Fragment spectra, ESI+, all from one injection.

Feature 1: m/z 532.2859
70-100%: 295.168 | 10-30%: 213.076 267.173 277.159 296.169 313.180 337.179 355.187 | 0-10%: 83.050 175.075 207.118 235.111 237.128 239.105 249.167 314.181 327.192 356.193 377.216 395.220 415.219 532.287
Ion C29H42NO8+, likely [M+NH4]+ of C29H38O8; structure open. RT = 499 s.
Annotated peaks: 83.050 = C5H7O+ | 213.076 = C10H13O5+ | 235.111 = C17H15O+ | 249.167 = C12H25O5+ | 267.173 = C19H23O+ | 277.159 = C20H21O+ | 295.168 = C20H23O2+ | 313.180 = C20H25O3+ | 337.179 = C22H25O3+ | 355.187 = C22H27O4+ | 395.220 = C25H31O4+ | 532.287 = precursor

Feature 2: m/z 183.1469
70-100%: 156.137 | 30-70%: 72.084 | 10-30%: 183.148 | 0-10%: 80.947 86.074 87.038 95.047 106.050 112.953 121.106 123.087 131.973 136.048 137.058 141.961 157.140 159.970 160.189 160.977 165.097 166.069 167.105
Ion C10H19N2O+, likely [M+H]+ of C10H18N2O; structure open. RT = 501 s.
Chance of each structure: N-(1-cyano-2-methylpropyl)-3-methylbutanamide, CC(C)CC(=O)NC(C#N)C(C)C as [M+H]+: 0.08 | Valrocemide, CCCC(CCC)C(=O)NCC(N)=O as [M+H-H2O]+: 0.04 | N-(1-cyano-2-methylpropyl)-2,2-dimethylpropanamide, CC(C)C(C#N)NC(=O)C(C)(C)C as [M+H]+: 0.04 | none of these: 0.84
Annotated peaks: 156.137 = C9H18NO+ | 183.148 = precursor

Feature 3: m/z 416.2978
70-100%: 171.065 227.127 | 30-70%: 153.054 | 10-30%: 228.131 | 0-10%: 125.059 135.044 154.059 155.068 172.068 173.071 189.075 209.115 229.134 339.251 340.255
Composition C22H42NO6+; not identified further. RT = 507 s.
Annotated peaks: 125.059 = C7H9O2+ | 135.044 = C8H7O2+ | 153.054 = C8H9O3+ | 171.065 = C8H11O4+ | 227.127 = C12H19O4+ | 339.251 = C20H35O4+

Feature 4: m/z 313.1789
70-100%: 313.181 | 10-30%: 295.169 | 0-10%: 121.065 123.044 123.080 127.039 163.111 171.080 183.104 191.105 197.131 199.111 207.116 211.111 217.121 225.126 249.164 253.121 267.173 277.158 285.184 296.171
Ion formula probably C20H25O3+. RT = 508 s.
Annotated peaks: 121.065 = C8H9O+ | 123.044 = C7H7O2+ | 123.080 = C8H11O+ | 127.039 = C6H7O3+ | 163.111 = C11H15O+ | 171.080 = C12H11O+ | 191.105 = C12H15O2+ | 197.131 = C15H17+ | 199.111 = C14H15O+ | 207.116 = C16H15+ | 211.111 = C15H15O+ | 217.121 = C14H17O2+ | 225.126 = C16H17O+ | 249.164 = C19H21+ | 253.121 = C17H17O2+ | 267.173 = C19H23O+ | 277.158 = C20H21O+ | 285.184 = C19H25O2+ | 295.169 = C20H23O2+ | 313.181 = precursor

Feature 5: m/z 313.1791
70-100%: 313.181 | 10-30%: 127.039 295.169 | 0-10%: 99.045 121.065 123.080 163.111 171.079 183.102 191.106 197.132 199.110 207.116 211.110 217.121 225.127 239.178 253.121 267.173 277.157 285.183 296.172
Ion formula probably C20H25O3+. RT = 509 s.
Annotated peaks: 99.045 = C5H7O2+ | 121.065 = C8H9O+ | 123.080 = C8H11O+ | 127.039 = C6H7O3+ | 163.111 = C11H15O+ | 171.079 = C12H11O+ | 183.102 = C10H15O3+ | 191.106 = C12H15O2+ | 197.132 = C15H17+ | 199.110 = C14H15O+ | 207.116 = C16H15+ | 211.110 = C15H15O+ | 217.121 = C14H17O2+ | 225.127 = C16H17O+ | 239.178 = C18H23+ | 253.121 = C17H17O2+ | 267.173 = C19H23O+ | 277.157 = C20H21O+ | 285.183 = C19H25O2+ | 295.169 = C20H23O2+ | 313.181 = precursor

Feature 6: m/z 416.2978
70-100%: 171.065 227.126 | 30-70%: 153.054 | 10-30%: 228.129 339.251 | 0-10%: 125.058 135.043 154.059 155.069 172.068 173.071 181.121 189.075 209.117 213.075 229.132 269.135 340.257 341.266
Composition C22H42NO6+; not identified further. RT = 511 s.
Annotated peaks: 125.058 = C7H9O2+ | 135.043 = C8H7O2+ | 153.054 = C8H9O3+ | 171.065 = C8H11O4+ | 189.075 = C8H13O5+ | 227.126 = C12H19O4+ | 339.251 = C20H35O4+

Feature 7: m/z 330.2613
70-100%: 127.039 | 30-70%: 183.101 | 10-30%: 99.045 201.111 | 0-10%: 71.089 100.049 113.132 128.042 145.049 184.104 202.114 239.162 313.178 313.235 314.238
Ion C18H36NO4+, likely [M+NH4]+ of C18H32O4; structure open. RT = 512 s.
Annotated peaks: 99.045 = C5H7O2+ | 127.039 = C6H7O3+ | 201.111 = C10H17O4+ | 313.235 = C18H33O4+

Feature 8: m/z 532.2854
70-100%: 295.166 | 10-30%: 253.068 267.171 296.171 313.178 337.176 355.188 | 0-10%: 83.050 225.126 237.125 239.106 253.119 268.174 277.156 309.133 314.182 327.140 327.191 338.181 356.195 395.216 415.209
Ion C29H42NO8+, likely [M+NH4]+ of C29H38O8; structure open. RT = 518 s.
Annotated peaks: 83.050 = C5H7O+ | 225.126 = C16H17O+ | 237.125 = C17H17O+ | 239.106 = C16H15O2+ | 253.068 = C12H13O6+ | 267.171 = C19H23O+ | 277.156 = C20H21O+ | 295.166 = C20H23O2+ | 309.133 = C16H21O6+ | 313.178 = C20H25O3+ | 327.140 = C16H23O7+ | 327.191 = C21H27O3+ | 337.176 = C22H25O3+ | 355.188 = C22H27O4+ | 395.216 = C25H31O4+ | 415.209 = C24H31O6+

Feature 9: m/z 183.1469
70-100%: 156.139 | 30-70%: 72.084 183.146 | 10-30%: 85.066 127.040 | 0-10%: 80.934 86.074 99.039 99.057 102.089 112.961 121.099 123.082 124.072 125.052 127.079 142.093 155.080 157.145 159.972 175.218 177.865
Ion C10H19N2O+, likely [M+H]+ of C10H18N2O; structure open. RT = 518 s.
Chance of each structure: N-(1-cyano-2-methylpropyl)-3-methylbutanamide, CC(C)CC(=O)NC(C#N)C(C)C as [M+H]+: 0.08 | Valrocemide, CCCC(CCC)C(=O)NCC(N)=O as [M+H-H2O]+: 0.04 | N-(1-cyano-2-methylpropyl)-2,2-dimethylpropanamide, CC(C)C(C#N)NC(=O)C(C)(C)C as [M+H]+: 0.04 | none of these: 0.84
Annotated peaks: 85.066 = C5H9O+ | 123.082 = C8H11O+ | 156.139 = C9H18NO+

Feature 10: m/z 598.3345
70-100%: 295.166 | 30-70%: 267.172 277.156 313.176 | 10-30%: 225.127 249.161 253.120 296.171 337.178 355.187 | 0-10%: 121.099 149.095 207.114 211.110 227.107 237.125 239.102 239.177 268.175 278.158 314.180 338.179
Ion C34H48NO8+, likely [M+NH4]+ of C34H44O8; structure open. Class: Prenol lipids. RT = 523 s.
Annotated peaks: 121.099 = C9H13+ | 149.095 = C10H13O+ | 211.110 = C15H15O+ | 225.127 = C16H17O+ | 227.107 = C15H15O2+ | 237.125 = C17H17O+ | 239.177 = C18H23+ | 249.161 = C19H21+ | 253.120 = C17H17O2+ | 267.172 = C19H23O+ | 277.156 = C20H21O+ | 295.166 = C20H23O2+ | 313.176 = C20H25O3+ | 337.178 = C22H25O3+ | 355.187 = C22H27O4+

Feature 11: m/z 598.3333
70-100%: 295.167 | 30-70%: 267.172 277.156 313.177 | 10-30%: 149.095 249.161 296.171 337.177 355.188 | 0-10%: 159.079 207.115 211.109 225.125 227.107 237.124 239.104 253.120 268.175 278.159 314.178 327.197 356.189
Ion C34H48NO8+, likely [M+NH4]+ of C34H44O8; structure open. RT = 523 s.
Annotated peaks: 149.095 = C10H13O+ | 159.079 = C11H11O+ | 207.115 = C16H15+ | 211.109 = C15H15O+ | 225.125 = C16H17O+ | 227.107 = C15H15O2+ | 237.124 = C17H17O+ | 239.104 = C16H15O2+ | 249.161 = C19H21+ | 253.120 = C17H17O2+ | 267.172 = C19H23O+ | 277.156 = C20H21O+ | 295.167 = C20H23O2+ | 313.177 = C20H25O3+ | 327.197 = C21H27O3+ | 337.177 = C22H25O3+ | 355.188 = C22H27O4+ | 356.189 = C21H26NO4+

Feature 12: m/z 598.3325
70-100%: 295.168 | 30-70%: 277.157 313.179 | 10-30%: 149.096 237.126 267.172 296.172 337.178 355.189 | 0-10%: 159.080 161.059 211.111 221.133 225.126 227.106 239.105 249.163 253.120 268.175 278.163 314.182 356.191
Ion C34H48NO8+, likely [M+NH4]+ of C34H44O8; structure open. RT = 526 s.
Annotated peaks: 149.096 = C10H13O+ | 159.080 = C11H11O+ | 161.059 = C10H9O2+ | 211.111 = C15H15O+ | 221.133 = C17H17+ | 225.126 = C16H17O+ | 227.106 = C15H15O2+ | 237.126 = C17H17O+ | 239.105 = C16H15O2+ | 249.163 = C19H21+ | 253.120 = C17H17O2+ | 267.172 = C19H23O+ | 277.157 = C20H21O+ | 295.168 = C20H23O2+ | 313.179 = C20H25O3+ | 337.178 = C22H25O3+ | 355.189 = C22H27O4+

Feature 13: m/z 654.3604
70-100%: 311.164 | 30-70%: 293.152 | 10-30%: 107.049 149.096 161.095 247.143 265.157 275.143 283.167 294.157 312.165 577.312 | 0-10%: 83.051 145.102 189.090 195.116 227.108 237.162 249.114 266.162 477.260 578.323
Ion C37H52NO9+, likely [M+NH4]+ of C37H48O9; structure open. RT = 527 s.
Annotated peaks: 83.051 = C5H7O+ | 107.049 = C7H7O+ | 145.102 = C11H13+ | 149.096 = C10H13O+ | 161.095 = C11H13O+ | 189.090 = C12H13O2+ | 195.116 = C15H15+ | 227.108 = C15H15O2+ | 237.162 = C18H21+ | 265.157 = C19H21O+ | 275.143 = C20H19O+ | 283.167 = C19H23O2+ | 293.152 = C20H21O2+ | 311.164 = C20H23O3+ | 477.260 = C30H37O5+ | 577.312 = C35H45O7+

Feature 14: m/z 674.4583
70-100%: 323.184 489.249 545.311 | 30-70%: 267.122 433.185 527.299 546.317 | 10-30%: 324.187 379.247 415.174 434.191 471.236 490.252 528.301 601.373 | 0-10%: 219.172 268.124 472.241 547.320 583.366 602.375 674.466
Ion C39H64NO8+, likely [M+NH4]+ of C39H60O8; structure open. RT = 528 s.
Chance of each structure for C39H60O8 [M+NH4]+: CC(C)(C)c1cc(CCC(=O)OCC(CO)(CO)COC(=O)CCc2cc(C(C)(C)C)c(O)c(C(C)(C)C)c2)cc(C(C)(C)C)c1O: 0.54 | none of these: 0.46
Annotated peaks: 219.172 = C15H23O+ | 267.122 = C14H19O5+ | 323.184 = C18H27O5+ | 379.247 = C22H35O5+ | 433.185 = C23H29O8+ | 489.249 = C27H37O8+ | 545.311 = C31H45O8+ | 601.373 = C35H53O8+ | 674.466 = precursor

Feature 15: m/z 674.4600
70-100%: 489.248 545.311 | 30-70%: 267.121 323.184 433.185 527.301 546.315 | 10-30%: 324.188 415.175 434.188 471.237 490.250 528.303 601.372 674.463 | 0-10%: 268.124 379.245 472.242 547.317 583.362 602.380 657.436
Ion C39H64NO8+, likely [M+NH4]+ of C39H60O8; structure open. RT = 530 s.
Chance of each structure for C39H60O8 [M+NH4]+: CC(C)(C)c1cc(CCC(=O)OCC(CO)(CO)COC(=O)CCc2cc(C(C)(C)C)c(O)c(C(C)(C)C)c2)cc(C(C)(C)C)c1O: 0.54 | none of these: 0.46
Annotated peaks: 267.121 = C14H19O5+ | 323.184 = C18H27O5+ | 379.245 = C22H35O5+ | 433.185 = C23H29O8+ | 489.248 = C27H37O8+ | 545.311 = C31H45O8+ | 601.372 = C35H53O8+ | 674.463 = precursor

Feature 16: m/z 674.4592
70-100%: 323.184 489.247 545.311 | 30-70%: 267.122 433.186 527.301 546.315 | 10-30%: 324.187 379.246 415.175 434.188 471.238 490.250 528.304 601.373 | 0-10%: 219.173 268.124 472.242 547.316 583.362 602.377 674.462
Ion C39H64NO8+, likely [M+NH4]+ of C39H60O8; structure open. RT = 531 s.
Chance of each structure for C39H60O8 [M+NH4]+: CC(C)(C)c1cc(CCC(=O)OCC(CO)(CO)COC(=O)CCc2cc(C(C)(C)C)c(O)c(C(C)(C)C)c2)cc(C(C)(C)C)c1O: 0.54 | none of these: 0.46
Annotated peaks: 219.173 = C15H23O+ | 267.122 = C14H19O5+ | 323.184 = C18H27O5+ | 379.246 = C22H35O5+ | 433.186 = C23H29O8+ | 489.247 = C27H37O8+ | 545.311 = C31H45O8+ | 601.373 = C35H53O8+ | 674.462 = precursor

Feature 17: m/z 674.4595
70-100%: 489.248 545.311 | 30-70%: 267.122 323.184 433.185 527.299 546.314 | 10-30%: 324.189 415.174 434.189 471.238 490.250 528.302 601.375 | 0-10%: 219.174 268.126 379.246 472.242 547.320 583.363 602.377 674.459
Ion C39H64NO8+, likely [M+NH4]+ of C39H60O8; structure open. RT = 533 s.
Chance of each structure for C39H60O8 [M+NH4]+: CC(C)(C)c1cc(CCC(=O)OCC(CO)(CO)COC(=O)CCc2cc(C(C)(C)C)c(O)c(C(C)(C)C)c2)cc(C(C)(C)C)c1O: 0.54 | none of these: 0.46
Annotated peaks: 219.174 = C15H23O+ | 267.122 = C14H19O5+ | 323.184 = C18H27O5+ | 379.246 = C22H35O5+ | 433.185 = C23H29O8+ | 489.248 = C27H37O8+ | 545.311 = C31H45O8+ | 601.375 = C35H53O8+ | 674.459 = precursor

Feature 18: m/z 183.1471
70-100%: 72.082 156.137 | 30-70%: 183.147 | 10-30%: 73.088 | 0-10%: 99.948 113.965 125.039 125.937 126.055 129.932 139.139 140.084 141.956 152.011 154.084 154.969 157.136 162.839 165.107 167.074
Ion C10H19N2O+, likely [M+H]+ of C10H18N2O; structure open. RT = 534 s.
Chance of each structure: N-(1-cyano-2-methylpropyl)-3-methylbutanamide, CC(C)CC(=O)NC(C#N)C(C)C as [M+H]+: 0.08 | Valrocemide, CCCC(CCC)C(=O)NCC(N)=O as [M+H-H2O]+: 0.04 | N-(1-cyano-2-methylpropyl)-2,2-dimethylpropanamide, CC(C)C(C#N)NC(=O)C(C)(C)C as [M+H]+: 0.04 | none of these: 0.84
Annotated peaks: 72.082 = C4H10N+ | 156.137 = C9H18NO+ | 183.147 = precursor

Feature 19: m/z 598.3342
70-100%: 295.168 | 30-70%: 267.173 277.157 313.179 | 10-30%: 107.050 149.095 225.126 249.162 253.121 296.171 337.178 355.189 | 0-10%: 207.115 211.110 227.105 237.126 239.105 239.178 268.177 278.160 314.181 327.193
Ion C34H48NO8+, likely [M+NH4]+ of C34H44O8; structure open. RT = 536 s.
Annotated peaks: 107.050 = C7H7O+ | 149.095 = C10H13O+ | 207.115 = C16H15+ | 211.110 = C15H15O+ | 225.126 = C16H17O+ | 227.105 = C15H15O2+ | 237.126 = C17H17O+ | 239.105 = C16H15O2+ | 239.178 = C18H23+ | 249.162 = C19H21+ | 253.121 = C17H17O2+ | 267.173 = C19H23O+ | 277.157 = C20H21O+ | 295.168 = C20H23O2+ | 313.179 = C20H25O3+ | 327.193 = C21H27O3+ | 337.178 = C22H25O3+ | 355.189 = C22H27O4+

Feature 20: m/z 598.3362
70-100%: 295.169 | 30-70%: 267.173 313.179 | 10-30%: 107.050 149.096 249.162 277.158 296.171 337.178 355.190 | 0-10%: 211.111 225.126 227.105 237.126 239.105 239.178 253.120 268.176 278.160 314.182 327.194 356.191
Ion C34H48NO8+, likely [M+NH4]+ of C34H44O8; structure open. Class: Prenol lipids. RT = 538 s.
Annotated peaks: 107.050 = C7H7O+ | 149.096 = C10H13O+ | 211.111 = C15H15O+ | 225.126 = C16H17O+ | 227.105 = C15H15O2+ | 237.126 = C17H17O+ | 239.105 = C16H15O2+ | 239.178 = C18H23+ | 249.162 = C19H21+ | 253.120 = C17H17O2+ | 267.173 = C19H23O+ | 277.158 = C20H21O+ | 295.169 = C20H23O2+ | 313.179 = C20H25O3+ | 327.194 = C21H27O3+ | 337.178 = C22H25O3+ | 355.190 = C22H27O4+

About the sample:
Source given for the study: eudicotyledons
Instrument: Maxis II q-TOF
Preparation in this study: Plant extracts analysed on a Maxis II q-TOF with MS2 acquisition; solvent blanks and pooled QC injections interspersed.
Study: Various plant parts
Accession: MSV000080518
